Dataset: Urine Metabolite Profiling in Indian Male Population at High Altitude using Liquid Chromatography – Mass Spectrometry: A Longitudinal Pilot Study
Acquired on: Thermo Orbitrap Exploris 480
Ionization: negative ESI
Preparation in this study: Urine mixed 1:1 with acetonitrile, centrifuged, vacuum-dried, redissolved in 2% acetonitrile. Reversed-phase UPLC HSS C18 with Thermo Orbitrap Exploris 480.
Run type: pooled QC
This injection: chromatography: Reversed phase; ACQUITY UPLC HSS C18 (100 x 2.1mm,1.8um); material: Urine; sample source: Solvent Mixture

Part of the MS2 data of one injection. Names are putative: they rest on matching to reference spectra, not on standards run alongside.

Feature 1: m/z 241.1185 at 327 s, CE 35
127.0509 19 C5H7N2O2- (C6H10O2 lost)
128.0350 3
145.0614 100 C5H9N2O3- (C6H8O lost)
146.0649 4
161.0238 10
197.1289 11 C10H17N2O2- (CO2 lost)
241.1185 7 C11H17N2O4- (precursor)
Interpretation: The ion is C11H17N2O4-. Likely class: Carboxylic acids and derivatives. Confidence 1.00.

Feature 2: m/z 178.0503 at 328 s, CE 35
56.0141 3
77.0393 4
134.0368 3
134.0607 100 C8H8NO- (CO2 lost)
135.0641 6
178.0503 47 C9H8NO3- (precursor)
Interpretation: The ion is C9H8NO3-. Confidence 1.00.

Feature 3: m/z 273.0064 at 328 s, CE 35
96.9597 4
134.0369 6
149.0603 12 C9H9O2- (CO5S lost)
178.0264 13 C9H6O4-•
193.0499 100 C10H9O4- (SO3 lost)
194.0533 10
Interpretation: Likely formula C10H10O7S ([M-H]-, ion C10H9O7S-). Likely class: Cinnamic acids and derivatives. Confidence 1.00.
Chance of each structure for C10H10O7S [M-H]-: ferulic acid 4-sulfate, COc1cc(C=CC(=O)O)ccc1OS(=O)(=O)O, p=48% | Isoferulic acid 3-sulfate, COc1ccc(C=CC(=O)O)cc1OS(=O)(=O)O, p=9% | none of these, p=43%

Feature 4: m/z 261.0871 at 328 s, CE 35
59.0137 6 C2H3O2-
72.0452 19 C3H6NO- (C10H7NO3 lost)
74.0245 100 C2H4NO2- (C11H9NO2 lost)
98.0244 22 C4H4NO2- (C9H9NO2 lost)
116.0350 69 C4H6NO3- (C9H7NO lost)
117.0385 4
128.0350 7 C5H6NO3- (C8H7NO lost)
132.0451 28 C8H6NO- (C5H7NO3 lost)
137.0607 4
144.0450 4
166.0270 4
179.0343 6 C9H7O4- (C4H6N2 lost)
181.0501 42 C9H9O4- (C4H4N2 lost)
201.0664 12 C11H9N2O2- (C2H4O2 lost)
219.0770 5 C11H11N2O3- (C2H2O lost)
261.0872 4 C13H13N2O4- (precursor)
Interpretation: The ion is C13H13N2O4-. Confidence 1.00.

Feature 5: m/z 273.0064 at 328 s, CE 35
96.9598 4 HO4S- (C10H8O3 lost)
134.0369 5
149.0604 11 C9H9O2- (CO5S lost)
178.0265 12 C9H6O4-•
193.0499 100 C10H9O4- (SO3 lost)
194.0534 10
Interpretation: Likely formula C10H10O7S ([M-H]-, ion C10H9O7S-). Likely class: Cinnamic acids and derivatives. Confidence 1.00.
Chance of each structure for C10H10O7S [M-H]-: ferulic acid 4-sulfate, COc1cc(C=CC(=O)O)ccc1OS(=O)(=O)O, p=48% | Isoferulic acid 3-sulfate, COc1ccc(C=CC(=O)O)cc1OS(=O)(=O)O, p=9% | none of these, p=43%

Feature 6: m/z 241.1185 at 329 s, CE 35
127.0509 20 C5H7N2O2- (C6H10O2 lost)
141.1032 3
145.0614 100 C5H9N2O3- (C6H8O lost)
146.0645 4
161.0238 52
162.0274 6
197.1288 31 C10H17N2O2- (CO2 lost)
198.1324 3
241.1186 16 C11H17N2O4- (precursor)
Interpretation: Ion formula probably C11H17N2O4-. Likely class: Carboxylic acids and derivatives. Confidence 0.80.

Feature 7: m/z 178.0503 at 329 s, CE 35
56.0140 4 C2H2NO- (C7H6O2 lost)
134.0371 7
134.0608 100 C8H8NO- (CO2 lost)
135.0642 9
178.0504 52 C9H8NO3- (precursor)
Interpretation: The ion is C9H8NO3-. Confidence 1.00.

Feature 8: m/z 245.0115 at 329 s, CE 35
79.9571 9
119.0499 4
121.0655 25 C8H9O- (CO5S lost)
165.0551 100 C9H9O3- (SO3 lost)
166.0585 11
245.0117 73 C9H9O6S- (precursor)
Interpretation: Likely formula C9H10O6S ([M-H]-, ion C9H9O6S-). Confidence 0.99.
Chance of each structure for C9H10O6S [M-H]-: 2-[4-(sulfooxy)phenyl]propanoic acid, CC(C(=O)O)c1ccc(OS(=O)(=O)O)cc1, p=13% | 3-[4-(sulfooxy)phenyl]propanoic acid, O=C(O)CCc1ccc(OS(=O)(=O)O)cc1, p=12% | 3-(3-Hydroxyphenyl)propionic acid sulfate, O=C(O)CCc1cccc(OS(=O)(=O)O)c1, p=11% | none of these, p=64%

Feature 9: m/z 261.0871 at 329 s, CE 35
59.0137 6 C2H3O2-
72.0453 18 C3H6NO- (C10H7NO3 lost)
74.0245 100 C2H4NO2- (C11H9NO2 lost)
98.0244 20 C4H4NO2- (C9H9NO2 lost)
116.0350 60 C4H6NO3- (C9H7NO lost)
128.0349 6 C5H6NO3- (C8H7NO lost)
132.0451 23 C8H6NO- (C5H7NO3 lost)
137.0603 8 C8H9O2- (C5H4N2O2 lost)
144.0451 4
145.0616 3
153.0918 5
166.0264 10
179.0344 11 C9H7O4- (C4H6N2 lost)
181.0500 98 C9H9O4- (C4H4N2 lost)
182.0532 9
201.0662 11 C11H9N2O2- (C2H4O2 lost)
219.0773 6 C11H11N2O3- (C2H2O lost)
261.0872 4 C13H13N2O4- (precursor)
Interpretation: The ion is C13H13N2O4-. Confidence 1.00.

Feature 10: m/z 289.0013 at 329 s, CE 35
96.9597 4
150.0319 3
165.0552 7 C9H9O3- (CO5S lost)
194.0213 17 C9H6O5-•
209.0448 100 C10H9O5- (SO3 lost)
210.0482 9
Interpretation: Likely formula C10H10O8S ([M-H]-, ion C10H9O8S-). Likely class: Cinnamic acids and derivatives. Confidence 1.00.
Chance of each structure for C10H10O8S [M-H]-: COc1cc(C=CC(=O)O)cc(O)c1OS(=O)(=O)O (in silico), p=5% | COc1cc(C=CC(=O)O)cc(OS(=O)(=O)O)c1O (in silico), p=5% | none of these, p=90%

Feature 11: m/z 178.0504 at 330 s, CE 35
56.0140 4 C2H2NO- (C7H6O2 lost)
77.0394 4 C6H5- (C3H3NO3 lost)
134.0369 5
134.0608 100 C8H8NO- (CO2 lost)
135.0640 6
135.0811 4
178.0503 55 C9H8NO3- (precursor)
Interpretation: The ion is C9H8NO3-. Confidence 1.00.

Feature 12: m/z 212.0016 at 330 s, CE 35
79.9571 100
80.9649 88 HO3S- (C8H5NO lost)
132.0451 41 C8H6NO- (SO3 lost)
133.0483 4
212.0016 96 C8H6NO4S- (precursor)
Interpretation: Putatively Indoxyl sulfate (C8H7NO4S, [M-H]-): OS(=O)(=O)Oc1c[nH]c2ccccc12. Class: Organic sulfuric acids and derivatives.
